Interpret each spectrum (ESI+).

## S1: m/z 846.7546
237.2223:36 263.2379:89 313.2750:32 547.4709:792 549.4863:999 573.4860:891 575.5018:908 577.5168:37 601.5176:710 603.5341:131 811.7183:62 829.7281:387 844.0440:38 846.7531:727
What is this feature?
triacylglycerol; TG 50:3; C53H96O6; [M+NH4]+. Retention time: 10.1 min.
Fragment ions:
  263.2379: C18H31O+
  547.4709: C35H63O4+
  549.4863: C35H65O4+
  573.4860: C37H65O4+
  575.5018: C37H67O4+
  601.5176: C39H69O4+
  603.5341: C39H71O4+
  811.7183: C53H95O5+ (loss of H2O + NH3)
  829.7281: C53H97O6+ (loss of NH3)
  846.7531: precursor

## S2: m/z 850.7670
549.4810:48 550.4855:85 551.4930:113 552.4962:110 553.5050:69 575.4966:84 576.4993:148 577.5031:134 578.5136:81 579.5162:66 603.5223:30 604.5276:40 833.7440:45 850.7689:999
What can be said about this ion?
Level 4: C56H100NO4+. Retention time: 10.1 min.
Fragment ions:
  550.4855: C34H64NO4+
  552.4962: C34H66NO4+
  576.4993: C36H66NO4+
  577.5031: C40H65O2+
  578.5136: C36H68NO4+
  579.5162: C40H67O2+
  603.5223: C38H69NO4+•
  604.5276: C38H70NO4+
  833.7440: C56H97O4+ (loss of NH3)
  850.7689: precursor

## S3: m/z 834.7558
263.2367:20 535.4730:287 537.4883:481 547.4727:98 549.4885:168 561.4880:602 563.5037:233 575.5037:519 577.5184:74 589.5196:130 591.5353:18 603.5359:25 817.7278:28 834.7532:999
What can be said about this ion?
Lipid: TG 49:2 (C52H96O6, [M+NH4]+). Sum composition; the individual chains are not resolved. Retention time: 10.2 min.
Fragment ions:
  535.4730: C34H63O4+
  537.4883: C34H65O4+
  547.4727: C35H63O4+
  549.4885: C35H65O4+
  561.4880: C36H65O4+
  563.5037: C36H67O4+
  575.5037: C37H67O4+
  577.5184: C37H69O4+
  589.5196: C38H69O4+
  603.5359: C39H71O4+
  817.7278: C52H97O6+ (loss of NH3)
  834.7532: precursor

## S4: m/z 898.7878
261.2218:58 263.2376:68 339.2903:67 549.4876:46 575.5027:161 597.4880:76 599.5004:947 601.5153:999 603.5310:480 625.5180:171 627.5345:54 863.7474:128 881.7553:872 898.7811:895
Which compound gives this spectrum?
triacylglycerol; TG 54:5; C57H100O6; [M+NH4]+. Only the total of carbons and double bonds is known. Retention time: 10.2 min.
Fragment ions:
  261.2218: C18H29O+
  263.2376: C18H31O+
  339.2903: C21H39O3+
  549.4876: C35H65O4+
  575.5027: C37H67O4+
  597.4880: C39H65O4+
  599.5004: C39H67O4+
  625.5180: C41H69O4+
  627.5345: C41H71O4+
  863.7474: C57H99O5+ (loss of H2O + NH3)
  881.7553: C57H101O6+ (loss of NH3)
  898.7811: precursor

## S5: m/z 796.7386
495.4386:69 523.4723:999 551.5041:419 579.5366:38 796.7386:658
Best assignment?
Lipid: TG 46:0 (C49H94O6, [M+NH4]+). Only the total of carbons and double bonds is known. Retention time: 10.2 min.
Fragment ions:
  495.4386: C31H59O4+
  523.4723: C33H63O4+
  551.5041: C35H67O4+
  796.7386: precursor

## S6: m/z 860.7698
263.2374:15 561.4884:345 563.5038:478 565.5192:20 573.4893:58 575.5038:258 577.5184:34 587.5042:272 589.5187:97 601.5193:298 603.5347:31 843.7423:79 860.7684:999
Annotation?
Level 3: TG 51:3 | C54H98O6 | [M+NH4]+. Retention time: 10.2 min.
Fragment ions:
  561.4884: C36H65O4+
  563.5038: C36H67O4+
  565.5192: C36H69O4+
  573.4893: C37H65O4+
  575.5038: C37H67O4+
  577.5184: C37H69O4+
  587.5042: C38H67O4+
  589.5187: C38H69O4+
  601.5193: C39H69O4+
  603.5347: C39H71O4+
  843.7423: C54H99O6+ (loss of NH3)
  860.7684: precursor

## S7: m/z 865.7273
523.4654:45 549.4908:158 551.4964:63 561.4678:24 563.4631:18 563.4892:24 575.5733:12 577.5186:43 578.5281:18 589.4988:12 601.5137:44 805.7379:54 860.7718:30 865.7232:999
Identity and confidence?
Best ion formula, uncertain: C54H98NaO6+. Retention time: 10.2 min.
Fragment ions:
  561.4678: C37H62NaO2+
  563.4631: C33H64NaO5+
  589.4988: C39H66NaO2+
  601.5137: C37H70NaO4+
  865.7232: precursor

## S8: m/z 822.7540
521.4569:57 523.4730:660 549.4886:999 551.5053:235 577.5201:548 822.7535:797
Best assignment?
triacylglycerol; TG 48:1; C51H96O6; [M+NH4]+. Retention time: 10.3 min.
Fragment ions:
  521.4569: C33H61O4+
  523.4730: C33H63O4+
  549.4886: C35H65O4+
  551.5053: C35H67O4+
  577.5201: C37H69O4+
  822.7535: precursor

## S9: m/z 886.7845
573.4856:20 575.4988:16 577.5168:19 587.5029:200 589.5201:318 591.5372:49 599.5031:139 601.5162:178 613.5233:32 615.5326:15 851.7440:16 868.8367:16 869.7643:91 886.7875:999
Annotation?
Level 3: TG 53:4 | C56H100O6 | [M+NH4]+. Sum composition; the individual chains are not resolved. Retention time: 10.3 min.
Fragment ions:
  573.4856: C37H65O4+
  577.5168: C37H69O4+
  587.5029: C38H67O4+
  589.5201: C38H69O4+
  591.5372: C38H71O4+
  599.5031: C39H67O4+
  601.5162: C39H69O4+
  613.5233: C40H69O4+
  615.5326: C40H71O4+
  869.7643: C56H101O6+ (loss of NH3)
  886.7875: precursor

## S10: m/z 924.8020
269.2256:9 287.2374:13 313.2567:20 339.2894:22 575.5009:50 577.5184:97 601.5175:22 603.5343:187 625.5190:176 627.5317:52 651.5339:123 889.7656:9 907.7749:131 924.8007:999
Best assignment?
[M+NH4]+ of TG 56:6, C59H102O6 (rule-based lipid annotation). Only the total of carbons and double bonds is known. Retention time: 10.3 min.
Fragment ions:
  269.2256: C20H29+
  287.2374: C20H31O+
  339.2894: C21H39O3+
  575.5009: C37H67O4+
  577.5184: C37H69O4+
  601.5175: C39H69O4+
  603.5343: C39H71O4+
  625.5190: C41H69O4+
  627.5317: C41H71O4+
  651.5339: C43H71O4+
  889.7656: C59H101O5+ (loss of H2O + NH3)
  907.7749: C59H103O6+ (loss of NH3)
  924.8007: precursor

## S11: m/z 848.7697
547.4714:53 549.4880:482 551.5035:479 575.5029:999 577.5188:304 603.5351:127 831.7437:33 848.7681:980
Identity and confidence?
triacylglycerol; TG 50:2; C53H98O6; [M+NH4]+. Only the total of carbons and double bonds is known. Retention time: 10.4 min.
Fragment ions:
  547.4714: C35H63O4+
  549.4880: C35H65O4+
  551.5035: C35H67O4+
  575.5029: C37H67O4+
  577.5188: C37H69O4+
  603.5351: C39H71O4+
  848.7681: precursor

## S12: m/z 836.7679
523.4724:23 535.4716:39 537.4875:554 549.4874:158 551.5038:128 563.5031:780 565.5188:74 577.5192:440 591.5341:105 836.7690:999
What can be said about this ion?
triacylglycerol; TG 49:1; C52H98O6; [M+NH4]+. Retention time: 10.4 min.
Fragment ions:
  535.4716: C34H63O4+
  537.4875: C34H65O4+
  549.4874: C35H65O4+
  551.5038: C35H67O4+
  563.5031: C36H67O4+
  565.5188: C36H69O4+
  577.5192: C37H69O4+
  591.5341: C38H71O4+
  836.7690: precursor

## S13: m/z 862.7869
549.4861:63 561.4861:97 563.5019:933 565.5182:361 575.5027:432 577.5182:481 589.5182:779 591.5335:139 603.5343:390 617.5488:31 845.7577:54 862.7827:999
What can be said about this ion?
Level 3: TG 51:2 | C54H100O6 | [M+NH4]+. Retention time: 10.4 min.
Fragment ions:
  549.4861: C35H65O4+
  561.4861: C36H65O4+
  563.5019: C36H67O4+
  565.5182: C36H69O4+
  575.5027: C37H67O4+
  577.5182: C37H69O4+
  589.5182: C38H69O4+
  591.5335: C38H71O4+
  603.5343: C39H71O4+
  845.7577: C54H101O6+ (loss of NH3)
  862.7827: precursor

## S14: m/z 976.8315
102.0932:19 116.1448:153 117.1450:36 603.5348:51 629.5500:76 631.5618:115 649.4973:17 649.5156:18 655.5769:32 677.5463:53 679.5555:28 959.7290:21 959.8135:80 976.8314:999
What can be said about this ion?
Composition C63H110NO6+; not identified further. Class: Glycerolipids. Retention time: 10.5 min.
Fragment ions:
  603.5348: C39H71O4+
  629.5500: C41H73O4+
  649.5156: C43H69O4+
  679.5555: C44H73NO4+•
  959.8135: C63H107O6+ (loss of NH3)
  976.8314: precursor

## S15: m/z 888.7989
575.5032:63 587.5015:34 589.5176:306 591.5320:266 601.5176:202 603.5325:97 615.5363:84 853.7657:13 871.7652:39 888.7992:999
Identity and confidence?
Level 3: TG 53:3 | C56H102O6 | [M+NH4]+. Sum composition; the individual chains are not resolved. Retention time: 10.5 min.
Fragment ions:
  575.5032: C37H67O4+
  587.5015: C38H67O4+
  589.5176: C38H69O4+
  591.5320: C38H71O4+
  601.5176: C39H69O4+
  603.5325: C39H71O4+
  615.5363: C40H71O4+
  853.7657: C56H101O5+ (loss of H2O + NH3)
  888.7992: precursor

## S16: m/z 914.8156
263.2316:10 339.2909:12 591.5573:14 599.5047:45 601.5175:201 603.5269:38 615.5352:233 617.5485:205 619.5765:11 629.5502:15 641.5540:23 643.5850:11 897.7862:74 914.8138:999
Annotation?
Lipid: TG 55:4 (C58H104O6, [M+NH4]+). Retention time: 10.5 min.
Fragment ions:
  339.2909: C21H39O3+
  599.5047: C39H67O4+
  601.5175: C39H69O4+
  603.5269: C38H69NO4+•
  615.5352: C40H71O4+
  617.5485: C40H73O4+
  629.5502: C41H73O4+
  641.5540: C42H73O4+
  643.5850: C39H79O6+
  897.7862: C58H105O6+ (loss of NH3)
  914.8138: precursor

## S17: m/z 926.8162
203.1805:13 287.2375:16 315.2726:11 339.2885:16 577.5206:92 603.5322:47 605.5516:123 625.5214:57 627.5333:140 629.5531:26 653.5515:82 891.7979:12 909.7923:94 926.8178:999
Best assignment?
Level 3: TG 56:5 | C59H104O6 | [M+NH4]+. Sum composition; the individual chains are not resolved. Retention time: 10.5 min.
Fragment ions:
  203.1805: C15H23+
  287.2375: C20H31O+
  339.2885: C21H39O3+
  577.5206: C37H69O4+
  603.5322: C39H71O4+
  605.5516: C39H73O4+
  625.5214: C41H69O4+
  627.5333: C41H71O4+
  629.5531: C41H73O4+
  653.5515: C43H73O4+
  909.7923: C59H105O6+ (loss of NH3)
  926.8178: precursor

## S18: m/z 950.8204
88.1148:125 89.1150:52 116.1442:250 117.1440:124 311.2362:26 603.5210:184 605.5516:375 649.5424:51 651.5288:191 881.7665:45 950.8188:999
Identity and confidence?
Composition C61H108NO6+; not identified further. Class: Glycerolipids. Retention time: 10.5 min.
Fragment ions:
  311.2362: C22H31O+
  603.5210: C38H69NO4+•
  605.5516: C39H73O4+
  649.5424: C40H73O6+
  881.7665: C57H101O6+ (loss of C4H7N)
  950.8188: precursor

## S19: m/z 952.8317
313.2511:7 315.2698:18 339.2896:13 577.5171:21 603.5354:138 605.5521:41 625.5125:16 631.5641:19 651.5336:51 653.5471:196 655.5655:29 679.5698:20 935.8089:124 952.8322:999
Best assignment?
[M+NH4]+ of TG 58:6, C61H106O6 (rule-based lipid annotation). Retention time: 10.5 min.
Fragment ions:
  315.2698: C22H35O+
  339.2896: C21H39O3+
  577.5171: C37H69O4+
  603.5354: C39H71O4+
  605.5521: C39H73O4+
  631.5641: C41H75O4+
  651.5336: C43H71O4+
  653.5471: C43H73O4+
  655.5655: C43H75O4+
  679.5698: C45H75O4+
  935.8089: C61H107O6+ (loss of NH3)
  952.8322: precursor

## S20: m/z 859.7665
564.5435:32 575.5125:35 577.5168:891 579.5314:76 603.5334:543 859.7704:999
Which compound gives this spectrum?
Likely formula C55H102O6 ([M+H]+, ion C55H103O6+). Retention time: 10.5 min.
Fragment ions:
  577.5168: C37H69O4+
  603.5334: C39H71O4+
  859.7704: precursor

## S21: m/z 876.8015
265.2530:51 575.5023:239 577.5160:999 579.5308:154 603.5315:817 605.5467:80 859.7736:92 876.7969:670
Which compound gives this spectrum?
triacylglycerol; TG 52:2; C55H102O6; [M+NH4]+. Retention time: 10.5 min.
Fragment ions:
  265.2530: C18H33O+
  575.5023: C37H67O4+
  577.5160: C37H69O4+
  603.5315: C39H71O4+
  859.7736: C55H103O6+ (loss of NH3)
  876.7969: precursor

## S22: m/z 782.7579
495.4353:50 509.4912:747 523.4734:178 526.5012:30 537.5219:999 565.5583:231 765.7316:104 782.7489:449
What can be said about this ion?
Likely formula C49H96O5 ([M+NH4]+, ion C49H100NO5+). Class: Glycerolipids. Retention time: 10.7 min.
Fragment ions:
  509.4912: C33H65O3+
  537.5219: C35H69O3+
  565.5583: C37H73O3+
  765.7316: C49H97O5+ (loss of NH3)

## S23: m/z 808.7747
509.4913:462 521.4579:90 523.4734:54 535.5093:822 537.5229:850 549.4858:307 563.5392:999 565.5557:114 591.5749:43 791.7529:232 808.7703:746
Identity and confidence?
Likely formula C51H98O5 ([M+NH4]+, ion C51H102NO5+). Class: Glycerolipids. Retention time: 10.7 min.
Fragment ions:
  509.4913: C33H65O3+
  523.4734: C33H63O4+
  535.5093: C35H67O3+
  537.5229: C35H69O3+
  563.5392: C37H71O3+
  565.5557: C37H73O3+
  591.5749: C39H75O3+
  791.7529: C51H99O5+ (loss of NH3)
  808.7703: precursor

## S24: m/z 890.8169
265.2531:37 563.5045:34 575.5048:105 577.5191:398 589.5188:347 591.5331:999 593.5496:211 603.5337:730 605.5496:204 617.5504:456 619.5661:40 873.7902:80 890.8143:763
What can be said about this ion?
Level 3: TG 53:2 | C56H104O6 | [M+NH4]+. Sum composition; the individual chains are not resolved. Retention time: 10.7 min.
Fragment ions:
  575.5048: C37H67O4+
  577.5191: C37H69O4+
  589.5188: C38H69O4+
  591.5331: C38H71O4+
  593.5496: C38H73O4+
  603.5337: C39H71O4+
  605.5496: C39H73O4+
  617.5504: C40H73O4+
  873.7902: C56H105O6+ (loss of NH3)
  890.8143: precursor

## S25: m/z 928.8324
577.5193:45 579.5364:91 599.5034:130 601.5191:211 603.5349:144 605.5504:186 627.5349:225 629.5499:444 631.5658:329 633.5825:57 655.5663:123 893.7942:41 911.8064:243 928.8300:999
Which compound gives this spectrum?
Level 3: TG 56:4 | C59H106O6 | [M+NH4]+. Sum composition; the individual chains are not resolved. Retention time: 10.7 min.
Fragment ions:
  577.5193: C37H69O4+
  579.5364: C37H71O4+
  599.5034: C39H67O4+
  601.5191: C39H69O4+
  603.5349: C39H71O4+
  605.5504: C39H73O4+
  627.5349: C41H71O4+
  629.5499: C41H73O4+
  631.5658: C41H75O4+
  633.5825: C41H77O4+
  655.5663: C43H75O4+
  893.7942: C59H105O5+ (loss of H2O + NH3)
  911.8064: C59H107O6+ (loss of NH3)
  928.8300: precursor

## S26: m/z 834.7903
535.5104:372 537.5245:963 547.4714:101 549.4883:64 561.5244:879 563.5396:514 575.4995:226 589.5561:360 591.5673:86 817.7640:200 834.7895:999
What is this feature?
Likely formula C53H100O5 ([M+NH4]+, ion C53H104NO5+). Class: Glycerolipids. Retention time: 10.7 min.
Fragment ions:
  535.5104: C35H67O3+
  537.5245: C35H69O3+
  549.4883: C35H65O4+
  561.5244: C37H69O3+
  563.5396: C37H71O3+
  589.5561: C39H73O3+
  817.7640: C53H101O5+ (loss of NH3)
  834.7895: precursor

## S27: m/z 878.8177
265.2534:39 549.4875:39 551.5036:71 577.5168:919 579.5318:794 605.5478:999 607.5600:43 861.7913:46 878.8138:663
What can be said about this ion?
Lipid: TG 52:1 (C55H104O6, [M+NH4]+). Retention time: 10.7 min.
Fragment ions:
  551.5036: C35H67O4+
  577.5168: C37H69O4+
  579.5318: C37H71O4+
  605.5478: C39H73O4+
  861.7913: C55H105O6+ (loss of NH3)
  878.8138: precursor

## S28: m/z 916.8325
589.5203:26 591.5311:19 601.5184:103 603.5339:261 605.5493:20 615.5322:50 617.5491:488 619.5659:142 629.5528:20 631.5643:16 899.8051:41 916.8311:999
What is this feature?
[M+NH4]+ of TG 55:3, C58H106O6 (rule-based lipid annotation). Retention time: 10.7 min.
Fragment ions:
  589.5203: C38H69O4+
  601.5184: C39H69O4+
  603.5339: C39H71O4+
  605.5493: C39H73O4+
  615.5322: C40H71O4+
  617.5491: C40H73O4+
  619.5659: C40H75O4+
  629.5528: C41H73O4+
  899.8051: C58H107O6+ (loss of NH3)
  916.8311: precursor

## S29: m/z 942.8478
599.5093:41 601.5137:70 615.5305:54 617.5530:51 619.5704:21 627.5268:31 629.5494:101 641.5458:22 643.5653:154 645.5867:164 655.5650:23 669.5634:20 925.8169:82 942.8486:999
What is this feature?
Composition C60H112NO6+; not identified further. Class: Glycerolipids. Retention time: 10.7 min.
Fragment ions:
  599.5093: C39H67O4+
  617.5530: C40H73O4+
  619.5704: C40H75O4+
  627.5268: C40H69NO4+•
  629.5494: C41H73O4+
  643.5653: C42H75O4+
  645.5867: C42H77O4+
  655.5650: C43H75O4+
  942.8486: precursor

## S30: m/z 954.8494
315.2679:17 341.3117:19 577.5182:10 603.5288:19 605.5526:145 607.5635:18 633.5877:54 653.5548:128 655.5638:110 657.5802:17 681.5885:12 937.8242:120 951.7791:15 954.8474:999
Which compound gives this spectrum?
Composition C61H112NO6+; not identified further. Class: Glycerolipids. Retention time: 10.7 min.
Fragment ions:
  315.2679: C22H35O+
  577.5182: C37H69O4+
  605.5526: C39H73O4+
  607.5635: C39H75O4+
  653.5548: C43H73O4+
  655.5638: C43H75O4+
  657.5802: C43H77O4+
  937.8242: C61H109O6+ (loss of NH3)
  954.8474: precursor

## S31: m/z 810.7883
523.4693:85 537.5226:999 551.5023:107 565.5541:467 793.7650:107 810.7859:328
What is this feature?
Best ion formula, uncertain: C51H104NO5+. Retention time: 10.9 min.
Fragment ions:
  537.5226: C35H69O3+
  565.5541: C37H73O3+
  793.7650: C51H101O5+ (loss of NH3)
  810.7859: precursor

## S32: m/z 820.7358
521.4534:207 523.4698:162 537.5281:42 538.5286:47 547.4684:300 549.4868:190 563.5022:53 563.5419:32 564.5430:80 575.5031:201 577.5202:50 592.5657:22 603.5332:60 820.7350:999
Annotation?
Level 3: TG 48:2 | C51H94O6 | [M+NH4]+. Retention time: 10.9 min.
Fragment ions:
  523.4698: C33H63O4+
  537.5281: C35H69O3+
  549.4868: C35H65O4+
  563.5022: C36H67O4+
  563.5419: C37H71O3+
  575.5031: C37H67O4+
  577.5202: C37H69O4+
  592.5657: C38H74NO3+
  603.5332: C39H71O4+
  820.7350: precursor

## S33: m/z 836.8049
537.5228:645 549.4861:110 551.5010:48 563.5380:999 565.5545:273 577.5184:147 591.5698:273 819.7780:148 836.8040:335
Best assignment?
Best ion formula, uncertain: C53H106NO5+. Retention time: 10.9 min.
Fragment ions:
  537.5228: C35H69O3+
  551.5010: C35H67O4+
  563.5380: C37H71O3+
  565.5545: C37H73O3+
  591.5698: C39H75O3+
  819.7780: C53H103O5+ (loss of NH3)
  836.8040: precursor

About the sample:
Method: positive ion mode
Run type: pooled QC
Study: Metabolomics Workbench ST000675 - GNPS - Effects of rosiglitazone treatment on lipid composition
